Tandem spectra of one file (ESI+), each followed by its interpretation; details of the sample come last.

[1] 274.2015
strong (>30%): 179.1068 [C11H15O2+ loss of C3H13NO2] 225.1124 207.1020 161.0962 [C11H13O+] 85.0650 [C5H9O+] 197.1176 [C11H17O3+ loss of C3H11NO] 200.1647 [C11H22NO2+ loss of C3H6O2] 95.0856 [C7H11+]
medium (5-30%): 113.0962 [C7H13O+] 189.0913 257.1383 257.1748 [C14H25O4+ loss of NH3] 221.1539 [C14H21O2+ loss of 2 H2O + NH3] 127.0754 [C7H11O2+] 147.1171 [C11H15+] 81.0701 [C6H9+] 165.1277 [C11H17O+] 239.1651 [C14H23O3+ loss of H2O + NH3] 207.1378 [C13H19O2+ loss of CH9NO2] 123.0808 [C8H11O+] 193.1225 [C12H17O2+ loss of C2H11NO2] 206.1262 239.1287 211.1329 [C12H19O3+ loss of C2H9NO] 161.1327 [C12H17+] 221.1184 151.1121 165.0916
Ion formula C14H28NO4+; adduct and structure open. Retention 6.0 min.

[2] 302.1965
strong (>30%): 231.1382 [C15H19O2+ loss of H9NO3] 249.1488 [C15H21O3+ loss of 2 H2O + NH3] 95.0492 [C6H7O+] 189.1275 [C13H17O+]
medium (5-30%): 267.1593 [C15H23O4+ loss of H2O + NH3] 151.0755 [C9H11O2+] 191.1067 [C12H15O2+] 209.1174 [C12H17O3+ loss of C3H11NO2] 284.2584 213.1276 [C15H17O+ loss of H11NO4] 149.0963 [C10H13O+] 95.0856 [C7H11+] 203.1432 [C14H19O+ loss of CH9NO4]
weak (<5%): 99.0441 [C5H7O2+] 221.1537
Ion formula C15H28NO5+; adduct and structure open. Retention 6.0 min.

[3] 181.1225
strong (>30%): 121.1013 119.0857 [C9H11+ loss of C2H6O2] 123.0805 [C8H11O+ loss of C3H6O] 163.1119 [C11H15O+ loss of H2O] 145.1013 [C11H13+ loss of 2 H2O] 97.0649 [C6H9O+ loss of C5H8O]
medium (5-30%): 105.0700 [C8H9+ loss of C3H8O2] 93.0700 [C7H9+ loss of C4H8O2] 181.1224 [C11H17O2+ (precursor)] 79.0545 [C6H7+] 139.1119 135.1169 [C10H15+ loss of CH2O2] 91.0543 [C7H7+ loss of C4H10O2] 81.0701 [C6H9+] 107.0856 [C8H11+ loss of C3H6O2]
weak (<5%): 95.0856 [C7H11+ loss of C4H6O2] 85.0650 [C5H9O+ loss of C6H8O]
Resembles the [M+H-H2O]+ spectrum of 3-hydroxy-4-decenoic acid (CCCCCC=CC(O)CC(=O)O, m/z 169.1223); the precursor differs by +C. That gives C11H17O2+. The scaffold is a hypothesis. Retention 6.0 min.

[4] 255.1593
strong (>30%): 219.1382 [C14H19O2+ loss of 2 H2O] 237.1487 [C14H21O3+ loss of H2O] 95.0856 [C7H11+] 159.1170 [C12H15+ loss of C2H8O4] 177.1275 [C12H17O+ loss of C2H6O3] 123.0805 [C8H11O+]
medium (5-30%): 159.0656 [C7H11O4+ loss of C7H12] 113.0597 [C6H9O2+] 173.1327 [C13H17+ loss of CH6O4] 201.1276 [C14H17O+ loss of 3 H2O] 161.0963 [C11H13O+ loss of C3H10O3] 133.1013 123.0442 [C7H7O2+] 95.0492 [C6H7O+] 97.0649 [C6H9O+] 205.1228 [C13H17O2+ loss of CH6O2] 191.1433 [C13H19O+ loss of CH2O2 + H2O] 141.0546 [C7H9O3+] 81.0701 [C6H9+] 105.0699 [C8H9+] 119.0856 [C9H11+] 91.0543 [C7H7+] 183.1170 [C14H15+ loss of H8O4] 117.0701 [C9H9+] 127.0753 [C7H11O2+] 93.0701 [C7H9+] 255.1596 [C14H23O4+ (precursor)] 99.0441 [C5H7O2+]
Ion formula C14H23O4+; adduct and structure open. Retention 6.1 min.

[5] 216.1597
strong (>30%): 181.1223 [C11H17O2+ loss of H2O + NH3] 121.1011 163.1117 [C11H15O+ loss of 2 H2O + NH3] 119.0856 [C9H11+ loss of C2H11NO3] 199.1328 [C11H19O3+ loss of NH3] 145.1012 [C11H13+ loss of H9NO3]
medium (5-30%): 97.0648 [C6H9O+] 123.0804 [C8H11O+ loss of C3H11NO2] 139.1117 [C9H15O+ loss of C2H7NO2] 135.1168 [C10H15+ loss of CH7NO3] 93.0699 [C7H9+] 105.0699 [C8H9+]
weak (<5%): 79.0544 [C6H7+]
Likely formula C11H18O3 ([M+NH4]+, ion C11H22NO3+). Retention 6.0 min.
Chance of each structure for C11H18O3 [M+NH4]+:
  5-(6-oxoheptyl)oxolan-2-one, CC(=O)CCCCCC1CCC(=O)O1, p=30%
  undecane-2,5,10-trione, CC(=O)CCCCC(=O)CCC(C)=O, p=12%
  CC(=O)CCCCC1OC(=O)CC1C (in silico), p=4%
  other, p=54%

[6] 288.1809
strong (>30%): 253.1437 [C14H21O4+ loss of H2O + NH3] 235.1331 [C14H19O3+ loss of 2 H2O + NH3] 207.1382 [C13H19O2+ loss of CH7NO3]
medium (5-30%): 217.1226 [C14H17O2+ loss of H9NO3] 189.1275 [C13H17O+ loss of CH9NO4] 271.1542 [C14H23O5+ loss of NH3] 139.0755 [C8H11O2+] 171.1171 [C13H15+] 147.1170 [C11H15+] 193.1224 [C12H17O2+ loss of C2H9NO3] 121.1013 123.0442 [C7H7O2+] 199.1121 [C14H15O+ loss of H11NO4]
weak (<5%): 175.1121 [C12H15O+] 113.0598 [C6H9O2+] 95.0492 [C6H7O+] 221.1176 151.0756 115.0391 135.1169 161.1327
Likely formula C14H22O5 ([M+NH4]+, ion C14H26NO5+). Retention 5.9 min.

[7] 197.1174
strong (>30%): 169.1225 [C10H17O2+ loss of CO]
medium (5-30%): 151.1119 137.0962 109.1013 [C8H13+ loss of C3H4O3] 81.0701 [C6H9+] 197.1173 [C11H17O3+ (precursor)] 133.1013 107.0857 [C8H11+ loss of C3H6O3] 179.1068 [C11H15O2+ loss of H2O] 95.0492 [C6H7O+] 123.1169 [C9H15+ loss of C2H2O3]
weak (<5%): 109.0649 [C7H9O+ loss of C4H8O2] 83.0494 85.0650 93.0700 [C7H9+] 119.0856 105.0700 [C8H9+ loss of C3H8O3] 161.0962 91.0543 [C7H7+]
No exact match. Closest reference: Geranic acid, CC(C)=CCCC(C)=CC(=O)O ([M+H-H2O]+ 151.1117), shifted by +46.0055 (+CH2O2). That gives C11H17O3+. Treat the relationship as a lead only. Retention 6.1 min.

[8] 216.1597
strong (>30%): 181.1224 [C11H17O2+ loss of H2O + NH3] 163.1118 [C11H15O+ loss of 2 H2O + NH3] 199.1329
medium (5-30%): 121.1012 135.1169 145.1013 [C11H13+ loss of H9NO3] 107.0856 [C8H11+] 125.0961 [C8H13O+ loss of C3H9NO2]
weak (<5%): 119.0856 [C9H11+ loss of C2H11NO3] 79.0544 [C6H7+] 105.0700 [C8H9+]
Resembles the [M+NH4]+ spectrum of a known compound (CC(C)(O)C1CC=C(CCO)C(O)C1, m/z 218.1751); the precursor differs by -H2. Likely C11H18O3, observed as [M+NH4]+. The scaffold is a hypothesis. Retention 6.1 min.

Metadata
Source given for the study: Ocean Environmental Samples
Mass spectrometer: Q Exactive
Sample: method: Q Exactive LC-MS
Dataset: 220420 PlumesBlooms EnvMetabOrbi
Keywords: Ocean
Repository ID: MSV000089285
